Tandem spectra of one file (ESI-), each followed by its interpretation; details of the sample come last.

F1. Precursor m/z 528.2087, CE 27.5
pico 517.2178 intens. 5
pico 293.0878 intens. 87 <C11H17O9->
pico 233.0677 intens. 10 <C9H13O7->
pico 191.1076 intens. 43 <C12H15O2->
pico 191.0563 intens. 14 <C7H11O6->
pico 176.0839 intens. 17 <C11H12O2-•>
pico 149.0454 intens. 59 <C5H9O5->
pico 143.0347 intens. 5 <C6H7O4->
pico 131.0350 intens. 25 <C5H7O4->
pico 125.0243 intens. 42 <C6H5O3->
pico 113.0241 intens. 12 <C5H5O3->
pico 101.0247 intens. 20 <C4H5O3->
pico 97.0296 intens. 12 <C5H5O2->
pico 89.0244 intens. 100 <C3H5O3->
pico 85.0295 intens. 12 <C4H5O2->
pico 83.0138 intens. 6 <C4H3O2->
pico 81.0344 intens. 5 <C5H5O->
pico 73.0295 intens. 11 <C3H5O2->
pico 71.0138 intens. 84 <C3H3O2->
pico 69.0345 intens. 8 <C4H5O->
pico 61.9882 intens. 7
pico 59.0137 intens. 88 <C2H3O2->
Result: Tentative composition C24H34NO12-. Confidence 0.64.

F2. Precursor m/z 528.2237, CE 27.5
pico 465.2275 intens. 45
pico 423.2166 intens. 6 <C26H31O5->
pico 162.8385 intens. 4
pico 61.9883 intens. 100
Result: Tentative composition C28H34NO9-. Confidence 0.50.

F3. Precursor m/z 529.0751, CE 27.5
pico 493.0983 intens. 98 <C22H21O13- loss of HCl>
pico 309.0616 intens. 85 <C14H13O8->
pico 294.0379 intens. 8
pico 249.0403 intens. 40 <C12H9O6->
pico 234.0168 intens. 74 <C11H6O6-•>
pico 207.0298 intens. 84 <C10H7O5->
pico 206.0217 intens. 15 <C10H6O5-•>
pico 205.0141 intens. 11
pico 193.0142 intens. 15 <C9H5O5->
pico 192.0065 intens. 100
pico 190.0273 intens. 28 <C10H6O4-•>
pico 183.0299 intens. 32 <C8H7O5->
pico 168.0065 intens. 25 <C7H4O5-•>
pico 164.0121 intens. 7
pico 162.0322 intens. 12 <C9H6O3-•>
pico 161.0247 intens. 15 <C9H5O3->
pico 139.0401 intens. 9 <C7H7O3->
pico 125.0248 intens. 7 <C6H5O3->
pico 124.0166 intens. 20 <C6H4O3-•>
pico 63.9925 intens. 8
pico 61.9883 intens. 59
pico 59.0138 intens. 8 <C2H3O2->
Result: Composition C22H22ClO13-; not identified further. Confidence 1.00.

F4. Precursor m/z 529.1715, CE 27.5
pico 529.1714 intens. 5 <precursor>
pico 305.0669 intens. 7 <C15H13O7->
pico 287.0561 intens. 14 <C15H11O6->
pico 269.0455 intens. 12 <C15H9O5->
pico 241.1082 intens. 17 <C12H17O5->
pico 197.1184 intens. 7 <C11H17O3->
pico 177.0559 intens. 4
pico 167.0349 intens. 3
pico 161.0245 intens. 45 <C9H5O3->
pico 137.0245 intens. 8 <C7H5O3->
pico 125.0245 intens. 100 <C6H5O3->
pico 105.0346 intens. 5 <C7H5O->
pico 83.0139 intens. 3
pico 59.0138 intens. 7 <C2H3O2->
pico 57.0345 intens. 13 <C3H5O->
Result: Likely formula C27H30O11 ([M-H]-, ion C27H29O11-). Confidence 0.96.

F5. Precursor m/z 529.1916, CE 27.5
pico 529.1927 intens. 100 <precursor>
pico 511.1833 intens. 3 <C24H31O12- loss of H2O>
pico 493.2261 intens. 3
pico 267.0717 intens. 12 <C9H15O9->
pico 249.0615 intens. 11 <C9H13O8->
pico 221.0671 intens. 4 <C8H13O7->
pico 217.1230 intens. 3 <C14H17O2->
pico 161.0457 intens. 3 <C6H9O5->
pico 125.0245 intens. 6 <C6H5O3->
pico 113.0245 intens. 26 <C5H5O3->
pico 101.0243 intens. 5 <C4H5O3->
pico 99.0088 intens. 8 <C4H3O3->
pico 95.0139 intens. 3 <C5H3O2->
pico 89.0245 intens. 5 <C3H5O3->
pico 87.0088 intens. 5 <C3H3O3->
pico 85.0295 intens. 12 <C4H5O2->
pico 75.0087 intens. 8 <C2H3O3->
pico 73.0295 intens. 5 <C3H5O2->
pico 72.9930 intens. 4 <C2HO3->
pico 71.0138 intens. 15 <C3H3O2->
pico 69.0346 intens. 8 <C4H5O->
pico 59.0138 intens. 20 <C2H3O2->
Result: Tentative composition C24H33O13-. Confidence 0.65.

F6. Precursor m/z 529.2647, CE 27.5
pico 529.2651 intens. 58 <precursor>
pico 397.2224 intens. 11 <C21H33O7->
pico 293.0878 intens. 7 <C11H17O9->
pico 251.0772 intens. 7 <C9H15O8->
pico 235.1703 intens. 6 <C15H23O2->
pico 221.0660 intens. 4 <C8H13O7->
pico 191.0559 intens. 16 <C7H11O6->
pico 161.0454 intens. 8 <C6H9O5->
pico 149.0455 intens. 73 <C5H9O5->
pico 143.0351 intens. 4
pico 131.0350 intens. 21 <C5H7O4->
pico 125.0245 intens. 8 <C6H5O3->
pico 119.0349 intens. 6 <C4H7O4->
pico 113.0245 intens. 12 <C5H5O3->
pico 101.0244 intens. 48 <C4H5O3->
pico 99.0088 intens. 29 <C4H3O3->
pico 89.0244 intens. 100 <C3H5O3->
pico 85.0294 intens. 10 <C4H5O2->
pico 83.0138 intens. 4
pico 73.0294 intens. 22 <C3H5O2->
pico 71.0138 intens. 65 <C3H3O2->
pico 59.0138 intens. 83 <C2H3O2->
Result: Likely formula C26H42O11 ([M-H]-, ion C26H41O11-). Class: Prenol lipids. Confidence 0.99.

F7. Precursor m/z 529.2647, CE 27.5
pico 529.2649 intens. 100 <precursor>
pico 397.2228 intens. 22 <C21H33O7->
pico 293.0882 intens. 4 <C11H17O9->
pico 235.1703 intens. 5 <C15H23O2->
pico 233.0666 intens. 4 <C9H13O7->
pico 161.0456 intens. 8 <C6H9O5->
pico 149.0454 intens. 4 <C5H9O5->
pico 131.0351 intens. 3 <C5H7O4->
pico 125.0244 intens. 5 <C6H5O3->
pico 119.0351 intens. 2 <C4H7O4->
pico 113.0245 intens. 13 <C5H5O3->
pico 101.0244 intens. 27 <C4H5O3->
pico 99.0088 intens. 9 <C4H3O3->
pico 97.0295 intens. 2 <C5H5O2->
pico 89.0244 intens. 18 <C3H5O3->
pico 85.0295 intens. 14 <C4H5O2->
pico 83.0139 intens. 4 <C4H3O2->
pico 82.9542 intens. 4
pico 73.0294 intens. 14 <C3H5O2->
pico 71.0138 intens. 35 <C3H3O2->
pico 59.0138 intens. 25 <C2H3O2->
pico 55.0188 intens. 2 <C3H3O->
Result: Likely formula C26H42O11 ([M-H]-, ion C26H41O11-). Confidence 0.99.

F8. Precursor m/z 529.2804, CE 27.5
pico 529.2809 intens. 26 <precursor>
pico 488.2723 intens. 4
pico 487.2692 intens. 100 <C28H39O7- loss of C2H2O>
pico 472.2441 intens. 4
pico 457.2227 intens. 11 <C26H33O7- loss of C4H8O>
pico 455.2444 intens. 13 <C27H35O6- loss of C3H6O2>
pico 429.2271 intens. 9 <C25H33O6->
pico 319.1921 intens. 4
pico 291.1969 intens. 5 <C18H27O3->
pico 165.0191 intens. 10 <C8H5O4->
pico 152.9955 intens. 3
pico 137.0244 intens. 15 <C7H5O3->
pico 125.0246 intens. 3
pico 124.0165 intens. 7
pico 123.0088 intens. 16
pico 96.9601 intens. 12
pico 78.9590 intens. 4
Result: Composition C30H41O8-; not identified further. Confidence 0.99.

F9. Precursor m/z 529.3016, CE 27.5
pico 293.2121 intens. 100 <C18H29O3->
pico 275.2013 intens. 6 <C18H27O2->
pico 253.0927 intens. 29 <C9H17O8->
pico 223.1335 intens. 5 <C13H19O3->
pico 195.1392 intens. 9 <C12H19O2->
pico 161.0448 intens. 3
pico 113.0244 intens. 4
pico 101.0244 intens. 6 <C4H5O3->
pico 89.0244 intens. 5 <C3H5O3->
pico 71.0138 intens. 5 <C3H3O2->
pico 59.0138 intens. 11 <C2H3O2->
Result: Composition C27H45O10-; not identified further. Class: Fatty Acyls. Confidence 1.00.

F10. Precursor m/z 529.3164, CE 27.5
pico 529.3175 intens. 19 <precursor>
pico 512.3107 intens. 5
pico 511.3060 intens. 100 <C31H43O6- loss of H2O>
pico 469.2955 intens. 87 <C29H41O5- loss of C2H4O2>
pico 467.2798 intens. 67 <C29H39O5- loss of C2H6O2>
pico 451.2469 intens. 7
pico 439.2483 intens. 22 <C27H35O5- loss of C4H10O2>
pico 437.2322 intens. 10
pico 421.2399 intens. 5
pico 315.2325 intens. 34 <C21H31O2->
pico 313.2171 intens. 17 <C21H29O2->
pico 303.2327 intens. 56 <C20H31O2->
pico 270.0534 intens. 9
pico 241.0515 intens. 4 <C14H9O4->
pico 207.0661 intens. 55 <C11H11O4->
pico 192.0426 intens. 23 <C10H8O4-•>
pico 177.0192 intens. 12 <C9H5O4->
pico 160.0531 intens. 5
pico 139.0402 intens. 5 <C7H7O3->
pico 138.0322 intens. 13 <C7H6O3-•>
pico 124.0167 intens. 6
pico 123.0086 intens. 16
Result: Composition C31H45O7-; not identified further. Confidence 0.92.

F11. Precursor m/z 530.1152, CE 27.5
pico 467.1193 intens. 21
pico 153.0193 intens. 9 <C7H5O4->
pico 139.0038 intens. 4
pico 109.0294 intens. 5 <C6H5O2->
pico 82.9542 intens. 5
pico 61.9883 intens. 100
Result: Level 4: C21H24NO15-.

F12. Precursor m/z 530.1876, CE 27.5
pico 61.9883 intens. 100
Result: Level 4: C23H32NO13-.

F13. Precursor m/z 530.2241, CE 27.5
pico 487.2184 intens. 28 <C23H35O11- loss of HNCO>
pico 355.1760 intens. 9 <C18H27O7->
pico 293.0878 intens. 51 <C11H17O9->
pico 233.0662 intens. 5 <C9H13O7->
pico 193.1232 intens. 100 <C12H17O2->
pico 191.0561 intens. 9 <C7H11O6->
pico 178.0998 intens. 16 <C11H14O2-•>
pico 161.0456 intens. 21 <C6H9O5->
pico 149.0456 intens. 30 <C5H9O5->
pico 143.0350 intens. 5 <C6H7O4->
pico 131.0349 intens. 16 <C5H7O4->
pico 125.0245 intens. 23 <C6H5O3->
pico 122.0373 intens. 16 <C7H6O2-•>
pico 113.0244 intens. 13 <C5H5O3->
pico 101.0245 intens. 23 <C4H5O3->
pico 97.0296 intens. 7 <C5H5O2->
pico 89.0245 intens. 58 <C3H5O3->
pico 85.0295 intens. 15 <C4H5O2->
pico 73.0295 intens. 10 <C3H5O2->
pico 71.0138 intens. 67 <C3H3O2->
pico 69.0345 intens. 5 <C4H5O->
pico 59.0138 intens. 57 <C2H3O2->
Result: Tentative composition C24H36NO12-. Confidence 0.58.

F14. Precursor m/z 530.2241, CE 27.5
pico 487.2217 intens. 7
pico 398.2271 intens. 5
pico 293.0880 intens. 100 <C11H17O9->
pico 233.0668 intens. 33 <C9H13O7->
pico 193.1234 intens. 20 <C12H17O2->
pico 191.0567 intens. 7 <C7H11O6->
pico 178.1001 intens. 5
pico 161.0455 intens. 10 <C6H9O5->
pico 149.0455 intens. 16 <C5H9O5->
pico 131.0347 intens. 8 <C5H7O4->
pico 125.0244 intens. 39 <C6H5O3->
pico 122.0371 intens. 8
pico 113.0244 intens. 11 <C5H5O3->
pico 101.0244 intens. 28 <C4H5O3->
pico 99.0087 intens. 12 <C4H3O3->
pico 97.0294 intens. 9 <C5H5O2->
pico 89.0244 intens. 76 <C3H5O3->
pico 85.0297 intens. 12 <C4H5O2->
pico 83.0141 intens. 6 <C4H3O2->
pico 73.0295 intens. 13 <C3H5O2->
pico 71.0138 intens. 75 <C3H3O2->
pico 59.0138 intens. 72 <C2H3O2->
Result: Tentative composition C24H36NO12-. Confidence 0.58.

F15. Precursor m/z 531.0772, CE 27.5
pico 441.0827 intens. 36 <C22H17O10- loss of C2H2O4>
pico 289.0718 intens. 35 <C15H13O6->
pico 271.0622 intens. 6 <C15H11O5->
pico 245.0823 intens. 6 <C14H13O4->
pico 203.0711 intens. 4 <C12H11O3->
pico 193.0141 intens. 3
pico 169.0142 intens. 92 <C7H5O5->
pico 167.0348 intens. 4 <C8H7O4->
pico 152.0113 intens. 6
pico 151.0401 intens. 4
pico 137.0246 intens. 7 <C7H5O3->
pico 125.0244 intens. 56 <C6H5O3->
pico 124.0166 intens. 3
pico 123.0451 intens. 4
pico 116.9286 intens. 4
pico 109.0298 intens. 7 <C6H5O2->
pico 108.0216 intens. 5
pico 96.9600 intens. 6
pico 88.9880 intens. 100 <C2HO4->
pico 78.9189 intens. 10
pico 60.9931 intens. 18 <CHO3->
Result: Likely formula C24H20O14 ([M-H]-, ion C24H19O14-). Confidence 0.96.

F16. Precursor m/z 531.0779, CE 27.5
pico 441.0798 intens. 3
pico 287.0561 intens. 8 <C15H11O6->
pico 177.0195 intens. 4
pico 169.0143 intens. 4
pico 167.0351 intens. 5 <C8H7O4->
pico 161.0245 intens. 8 <C9H5O3->
pico 153.0194 intens. 31 <C7H5O4->
pico 125.0244 intens. 32 <C6H5O3->
pico 109.0295 intens. 10 <C6H5O2->
pico 96.9600 intens. 6
pico 88.9880 intens. 100 <C2HO4->
pico 60.9930 intens. 16 <CHO3->
pico 59.0138 intens. 4
pico 57.0344 intens. 4
Result: Likely formula C24H20O14 ([M-H]-, ion C24H19O14-). Confidence 0.94.

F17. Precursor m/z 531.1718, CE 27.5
pico 531.1714 intens. 89 <precursor>
pico 493.0993 intens. 12
pico 429.1036 intens. 10 <C18H21O12->
pico 207.0298 intens. 5 <C10H7O5->
pico 193.0141 intens. 7 <C9H5O5->
pico 192.0063 intens. 14
pico 163.0403 intens. 4
pico 153.0193 intens. 4 <C7H5O4->
pico 152.0115 intens. 100 <C7H4O4-•>
pico 109.0297 intens. 12 <C6H5O2->
pico 108.0217 intens. 51 <C6H4O2-•>
pico 101.0608 intens. 16 <C5H9O2->
pico 82.9541 intens. 11
Result: Likely formula C23H32O14 ([M-H]-, ion C23H31O14-). Class: Organooxygen compounds. Confidence 0.94.

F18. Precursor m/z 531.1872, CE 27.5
pico 531.1887 intens. 6 <precursor>
pico 399.2374 intens. 5
pico 287.0560 intens. 15 <C15H11O6->
pico 269.0453 intens. 17 <C15H9O5->
pico 243.1234 intens. 91 <C12H19O5->
pico 199.1340 intens. 4
pico 183.1026 intens. 12 <C10H15O3->
pico 181.1232 intens. 5 <C11H17O2->
pico 177.0554 intens. 4
pico 161.0244 intens. 43 <C9H5O3->
pico 149.0244 intens. 5 <C8H5O3->
pico 139.1127 intens. 8 <C9H15O->
pico 137.0242 intens. 6 <C7H5O3->
pico 125.0244 intens. 100 <C6H5O3->
pico 105.0346 intens. 5 <C7H5O->
pico 101.0243 intens. 4 <C4H5O3->
pico 85.0296 intens. 4
pico 83.0139 intens. 4 <C4H3O2->
pico 71.0137 intens. 7 <C3H3O2->
pico 61.9883 intens. 5
pico 59.0138 intens. 17 <C2H3O2->
pico 57.0345 intens. 15 <C3H5O->
Result: Likely formula C27H32O11 ([M-H]-, ion C27H31O11-). Confidence 0.97.

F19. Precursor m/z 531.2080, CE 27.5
pico 531.2079 intens. 100 <precursor>
pico 399.2012 intens. 5
pico 267.0714 intens. 7 <C9H15O9->
pico 255.0506 intens. 4 <C11H11O7->
pico 249.0620 intens. 12 <C9H13O8->
pico 237.1492 intens. 9 <C14H21O3->
pico 192.0064 intens. 5
pico 153.0194 intens. 28 <C7H5O4->
pico 125.0608 intens. 5 <C7H9O2->
pico 125.0244 intens. 7 <C6H5O3->
pico 113.0245 intens. 14 <C5H5O3->
pico 111.0816 intens. 6 <C7H11O->
pico 109.0295 intens. 18 <C6H5O2->
pico 99.0087 intens. 6 <C4H3O3->
pico 96.9602 intens. 8
pico 89.0244 intens. 6 <C3H5O3->
pico 87.0087 intens. 4 <C3H3O3->
pico 85.0295 intens. 14 <C4H5O2->
pico 75.0087 intens. 10 <C2H3O3->
pico 73.0295 intens. 4 <C3H5O2->
pico 71.0138 intens. 14 <C3H3O2->
pico 59.0138 intens. 16 <C2H3O2->
Result: Tentative composition C24H35O13-. Confidence 0.83.

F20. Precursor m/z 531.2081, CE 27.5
pico 531.2082 intens. 100 <precursor>
pico 513.1968 intens. 10 <C24H33O12- loss of H2O>
pico 349.1139 intens. 27 <C14H21O10->
pico 267.0718 intens. 9 <C9H15O9->
pico 249.0612 intens. 21 <C9H13O8->
pico 219.1384 intens. 5 <C14H19O2->
pico 161.0819 intens. 5 <C7H13O4->
pico 113.0245 intens. 21 <C5H5O3->
pico 99.0452 intens. 44 <C5H7O2->
pico 99.0088 intens. 9 <C4H3O3->
pico 95.0136 intens. 4 <C5H3O2->
pico 89.0243 intens. 7 <C3H5O3->
pico 87.0086 intens. 6 <C3H3O3->
pico 85.0295 intens. 21 <C4H5O2->
pico 82.9541 intens. 15
pico 75.0087 intens. 16 <C2H3O3->
pico 73.0294 intens. 5 <C3H5O2->
pico 72.9930 intens. 6 <C2HO3->
pico 71.0138 intens. 19 <C3H3O2->
pico 61.9883 intens. 10
pico 59.0138 intens. 25 <C2H3O2->
pico 57.0345 intens. 5 <C3H5O->
Result: Composition C24H35O13-; not identified further. Confidence 1.00.

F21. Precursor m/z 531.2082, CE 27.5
pico 191.0554 intens. 5 <C7H11O6->
pico 149.0459 intens. 6 <C5H9O5->
pico 131.0350 intens. 15 <C5H7O4->
pico 125.0245 intens. 10
pico 113.0247 intens. 6 <C5H5O3->
pico 101.0245 intens. 19 <C4H5O3->
pico 99.0086 intens. 4
pico 96.9601 intens. 5
pico 89.0245 intens. 14 <C3H5O3->
pico 85.0295 intens. 9 <C4H5O2->
pico 83.0138 intens. 4 <C4H3O2->
pico 82.9542 intens. 3
pico 73.0295 intens. 11 <C3H5O2->
pico 71.0138 intens. 17 <C3H3O2->
pico 59.0138 intens. 100 <C2H3O2->
pico 55.0188 intens. 8 <C3H3O->
Result: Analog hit: Coreoside b | OCC=CC#CC#CC=CCCC(CCO)OC1OC(CO)C(O)C(O)C1OC1OCC(O)C(O)C1O | [M+HCOO]- | delta -42.0106 | -C2H2O. Likely C23H34O11, observed as [M+HCOO]-. The link is tentative.

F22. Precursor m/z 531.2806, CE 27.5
pico 531.2808 intens. 100 <precursor>
pico 399.2385 intens. 11 <C21H35O7->
pico 293.0879 intens. 9 <C11H17O9->
pico 237.1857 intens. 7 <C15H25O2->
pico 233.0665 intens. 7 <C9H13O7->
pico 207.1026 intens. 5 <C12H15O3->
pico 191.0559 intens. 4 <C7H11O6->
pico 161.0456 intens. 13 <C6H9O5->
pico 149.0455 intens. 10 <C5H9O5->
pico 131.0350 intens. 4 <C5H7O4->
pico 125.0244 intens. 9 <C6H5O3->
pico 113.0245 intens. 17 <C5H5O3->
pico 101.0244 intens. 31 <C4H5O3->
pico 99.0088 intens. 11 <C4H3O3->
pico 97.0294 intens. 4 <C5H5O2->
pico 89.0244 intens. 28 <C3H5O3->
pico 85.0295 intens. 16 <C4H5O2->
pico 83.0138 intens. 5 <C4H3O2->
pico 73.0294 intens. 18 <C3H5O2->
pico 71.0138 intens. 46 <C3H3O2->
pico 61.9883 intens. 9
pico 59.0138 intens. 35 <C2H3O2->
Result: Composition C26H43O11-; not identified further. Confidence 0.99.

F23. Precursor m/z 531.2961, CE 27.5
pico 531.2958 intens. 100 <precursor>
pico 513.2847 intens. 22 <C30H41O7- loss of H2O>
pico 487.3057 intens. 5 <C29H43O6- loss of CO2>
pico 472.2806 intens. 3
pico 444.2858 intens. 2
pico 441.3019 intens. 2 <C28H41O4- loss of C2H2O4>
pico 383.2910 intens. 2
pico 373.1634 intens. 2
pico 331.1534 intens. 3
pico 315.1590 intens. 4
pico 265.1444 intens. 44 <C15H21O4->
pico 249.1496 intens. 6 <C15H21O3->
pico 237.1497 intens. 2
pico 152.0116 intens. 2
pico 150.0323 intens. 3
pico 136.0173 intens. 2
Result: Composition C30H43O8-; not identified further. Confidence 1.00.

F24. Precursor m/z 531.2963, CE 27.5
pico 531.2955 intens. 100 <precursor>
pico 502.2504 intens. 2
pico 501.2483 intens. 24 <C28H37O8- loss of C2H6>
pico 483.2394 intens. 4 <C28H35O7- loss of C2H8O>
pico 473.2542 intens. 9 <C27H37O7- loss of C3H6O>
pico 469.2218 intens. 7
pico 455.2456 intens. 3 <C27H35O6- loss of C3H8O2>
pico 451.2112 intens. 2
pico 445.2568 intens. 2
pico 441.2283 intens. 3 <C26H33O6- loss of C4H10O2>
pico 401.2684 intens. 2
pico 333.2068 intens. 5 <C20H29O4->
pico 179.0352 intens. 4 <C9H7O4->
pico 166.0264 intens. 2
pico 165.0191 intens. 2 <C8H5O4->
pico 153.0193 intens. 3 <C7H5O4->
pico 152.0116 intens. 1
pico 151.0402 intens. 3 <C8H7O3->
pico 138.0319 intens. 2
pico 137.0242 intens. 9 <C7H5O3->
pico 124.0166 intens. 3 <C6H4O3-•>
pico 123.0088 intens. 2
Result: Likely formula C30H44O8 ([M-H]-, ion C30H43O8-). Confidence 0.99.
Structure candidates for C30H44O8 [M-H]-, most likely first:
- COC1=C(C)C(=O)C(O)=C(CCCCCCCCCCCCCc2c(O)c(OC)c(C)c(OC)c2O)C1=O 0.19
- COc1c(C)c(OC)c(O)c(CCCCCCCCCCCCCCC2=C(O)C(=O)C(C)=C(O)C2=O)c1O 0.09
- not listed 0.72

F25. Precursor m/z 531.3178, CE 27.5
pico 531.3174 intens. 100 <precursor>
pico 513.3054 intens. 2
pico 281.2483 intens. 61 <C18H33O2->
pico 267.0725 intens. 5 <C9H15O9->
pico 249.0618 intens. 4 <C9H13O8->
pico 175.0245 intens. 4 <C6H7O6->
pico 117.0193 intens. 2
pico 113.0244 intens. 26 <C5H5O3->
pico 99.0087 intens. 7 <C4H3O3->
pico 96.9599 intens. 4
pico 95.0139 intens. 5 <C5H3O2->
pico 89.0244 intens. 5 <C3H5O3->
pico 87.0087 intens. 7 <C3H3O3->
pico 85.0295 intens. 19 <C4H5O2->
pico 75.0086 intens. 13 <C2H3O3->
pico 73.0292 intens. 2
pico 72.9929 intens. 4 <C2HO3->
pico 71.0137 intens. 15 <C3H3O2->
pico 59.0138 intens. 17 <C2H3O2->
pico 57.0344 intens. 2
Result: Likely formula C27H48O10 ([M-H]-, ion C27H47O10-). Confidence 0.96.
Structure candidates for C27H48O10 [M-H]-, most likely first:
- CCCCCCCCC=CCCCCCCCC(=O)OCC(O)COC1OC(C(=O)O)C(O)C(O)C1O (in silico) 0.08
- CCCCCCCCC=CCCCCCCCC(=O)OCC(CO)OC1OC(C(=O)O)C(O)C(O)C1O (in silico) 0.05
- CCCCCCCCC=CCCCCCCCC(=O)OC(CO)COC1OC(C(=O)O)C(O)C(O)C1O (in silico) 0.04
- not listed 0.83

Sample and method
Species named by the depositors: Ardisia japonica
MS platform: Q Exactive
Data set: Reference metabolome of Ardisia japonica, several tissues, redundant spectra removed
